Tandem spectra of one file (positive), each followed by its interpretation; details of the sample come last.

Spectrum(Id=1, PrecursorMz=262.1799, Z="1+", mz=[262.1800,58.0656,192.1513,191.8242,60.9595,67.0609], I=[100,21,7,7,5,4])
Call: Composition C16H24NO2+; not identified further. Confidence 0.94. Retention time: 745 s.
Candidates for C16H25NO3 [M+H-H2O]+, with the chance of each: Axomadol, COc1cccc(C2(O)CC(O)CCC2CN(C)C)c1, p=30% | something else, p=70%
Assigned peaks: 58.0656 C3H8N+ | 192.1513 C13H20O+• | 262.1800 C16H24NO2+ (precursor)

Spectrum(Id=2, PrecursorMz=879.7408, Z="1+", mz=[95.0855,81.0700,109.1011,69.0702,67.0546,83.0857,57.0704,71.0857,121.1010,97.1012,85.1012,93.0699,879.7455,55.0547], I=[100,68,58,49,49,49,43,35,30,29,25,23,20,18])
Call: Likely formula C55H100O6 ([M+Na]+, ion C55H100NaO6+). Likely class: Glycerolipids. Confidence 0.90. Retention time: 798 s.
Assigned peaks: 55.0547 C4H7+ | 57.0704 C4H9+ | 67.0546 C5H7+ | 69.0702 C5H9+ | 71.0857 C5H11+ | 81.0700 C6H9+ | 83.0857 C6H11+ | 85.1012 C6H13+ | 93.0699 C7H9+ | 95.0855 C7H11+ | 97.1012 C7H13+ | 109.1011 C8H13+ | 121.1010 C9H13+ | 879.7455 C55H100NaO6+ (precursor)

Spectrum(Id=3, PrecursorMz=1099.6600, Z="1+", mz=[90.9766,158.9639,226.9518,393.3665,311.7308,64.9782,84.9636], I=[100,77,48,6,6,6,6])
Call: No annotation. Retention time: 756 s.

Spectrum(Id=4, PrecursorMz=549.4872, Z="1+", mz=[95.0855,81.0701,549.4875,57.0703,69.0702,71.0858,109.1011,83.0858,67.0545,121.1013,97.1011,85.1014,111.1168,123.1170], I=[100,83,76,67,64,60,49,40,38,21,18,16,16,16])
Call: Composition C35H65O4+; not identified further. Likely class: Glycerolipids. Confidence 1.00. Retention time: 770 s.
Assigned peaks: 57.0703 C4H9+ | 67.0545 C5H7+ | 69.0702 C5H9+ | 71.0858 C5H11+ | 81.0701 C6H9+ | 83.0858 C6H11+ | 85.1014 C6H13+ | 95.0855 C7H11+ | 97.1011 C7H13+ | 109.1011 C8H13+ | 111.1168 C8H15+ | 121.1013 C9H13+ | 123.1170 C9H15+ | 549.4875 C35H65O4+ (precursor)

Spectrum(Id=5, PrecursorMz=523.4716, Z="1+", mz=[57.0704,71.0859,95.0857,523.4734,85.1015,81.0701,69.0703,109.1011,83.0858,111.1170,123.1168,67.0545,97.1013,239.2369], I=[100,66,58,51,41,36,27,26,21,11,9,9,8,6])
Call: Composition C33H63O4+; not identified further. Likely class: Glycerolipids. Confidence 1.00. Retention time: 751 s.
Assigned peaks: 57.0704 C4H9+ | 67.0545 C5H7+ | 69.0703 C5H9+ | 71.0859 C5H11+ | 81.0701 C6H9+ | 83.0858 C6H11+ | 85.1015 C6H13+ | 95.0857 C7H11+ | 97.1013 C7H13+ | 109.1011 C8H13+ | 111.1170 C8H15+ | 123.1168 C9H15+ | 239.2369 C16H31O+ | 523.4734 C33H63O4+ (precursor)

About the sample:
Acquired on: Q Exactive
Run type: blank
Method: C18 RP-UHPLC positive, Q Exactive
Study: cheese cultures - Jan 2018
